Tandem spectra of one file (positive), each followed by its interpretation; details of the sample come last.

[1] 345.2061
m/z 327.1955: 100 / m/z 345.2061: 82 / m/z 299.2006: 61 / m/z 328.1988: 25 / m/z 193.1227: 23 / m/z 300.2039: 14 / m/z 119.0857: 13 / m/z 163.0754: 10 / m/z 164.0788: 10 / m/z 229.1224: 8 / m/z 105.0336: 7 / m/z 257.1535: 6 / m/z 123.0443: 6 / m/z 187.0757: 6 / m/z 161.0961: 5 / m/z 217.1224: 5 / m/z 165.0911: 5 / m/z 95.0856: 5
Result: Tentative: 11-Nor-9-carboxy-.DELTA.9-THC (C21H28O4, [M+H]+), CCCCCc1cc(O)c2c(c1)OC(C)(C)C1CCC(C(=O)O)=CC21, or a close isomer. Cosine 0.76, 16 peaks. It comes off at 5.5 min.
Peak formulas, by exact mass: 95.0856 C7H11+; 119.0857 C9H11+; 123.0443 C7H7O2+; 161.0961 C11H13O+; 165.0911 C10H13O2+; 187.0757 C12H11O2+; 193.1227 C12H17O2+; 217.1224 C14H17O2+; 229.1224 C15H17O2+; 257.1535 C17H21O2+ loss of C4H8O2; 299.2006 C20H27O2+ loss of CH2O2; 327.1955 C21H27O3+ loss of H2O; 345.2061 C21H29O4+ precursor

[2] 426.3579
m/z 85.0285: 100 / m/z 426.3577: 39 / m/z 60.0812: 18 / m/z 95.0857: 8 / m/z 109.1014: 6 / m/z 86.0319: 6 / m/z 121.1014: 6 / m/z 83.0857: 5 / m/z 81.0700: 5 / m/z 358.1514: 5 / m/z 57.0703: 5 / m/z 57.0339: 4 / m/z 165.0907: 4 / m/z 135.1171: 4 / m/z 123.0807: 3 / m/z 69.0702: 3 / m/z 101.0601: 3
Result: Ion formula C25H48NO4+; adduct and structure open. Confidence 1.00. It comes off at 5.5 min.
Peak formulas, by exact mass: 57.0339 C3H5O+; 57.0703 C4H9+; 60.0812 C3H10N+; 81.0700 C6H9+; 83.0857 C6H11+; 85.0285 C4H5O2+; 95.0857 C7H11+; 109.1014 C8H13+; 121.1014 C9H13+; 426.3577 C25H48NO4+ precursor

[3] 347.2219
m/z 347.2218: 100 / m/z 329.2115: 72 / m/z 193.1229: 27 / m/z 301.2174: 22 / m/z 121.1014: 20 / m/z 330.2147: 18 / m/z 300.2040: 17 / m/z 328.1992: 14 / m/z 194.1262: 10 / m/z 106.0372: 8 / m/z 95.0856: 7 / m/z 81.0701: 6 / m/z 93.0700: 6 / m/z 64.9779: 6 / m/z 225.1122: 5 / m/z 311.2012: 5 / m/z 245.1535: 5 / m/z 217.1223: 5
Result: Ion formula C21H31O4+; adduct and structure open. Confidence 1.00. It comes off at 5.6 min.
Peak formulas, by exact mass: 81.0701 C6H9+; 93.0700 C7H9+; 95.0856 C7H11+; 121.1014 C9H13+; 193.1229 C12H17O2+; 217.1223 C14H17O2+; 225.1122 C12H17O4+; 245.1535 C16H21O2+; 301.2174 C20H29O2+ loss of CH2O2; 311.2012 C21H27O2+ loss of 2 H2O; 329.2115 C21H29O3+ loss of H2O; 347.2218 C21H31O4+ precursor

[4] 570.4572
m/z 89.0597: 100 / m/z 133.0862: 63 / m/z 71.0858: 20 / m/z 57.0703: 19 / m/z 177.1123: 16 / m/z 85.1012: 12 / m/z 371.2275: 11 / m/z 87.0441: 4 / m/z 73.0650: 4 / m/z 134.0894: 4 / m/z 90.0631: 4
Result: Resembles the [M+NH4]+ spectrum of Polidocanol (CCCCCCCCCCCCOCCOCCOCCOCCOCCOCCOCCOCCOCCO, m/z 600.4681); the precursor differs by -CH2O. Formula C29H60O9, [M+NH4]+. The link is tentative. It comes off at 6.2 min.
Peak formulas, by exact mass: 57.0703 C4H9+; 71.0858 C5H11+; 73.0650 C4H9O+; 85.1012 C6H13+; 87.0441 C4H7O2+; 89.0597 C4H9O2+; 133.0862 C6H13O3+; 177.1123 C8H17O4+
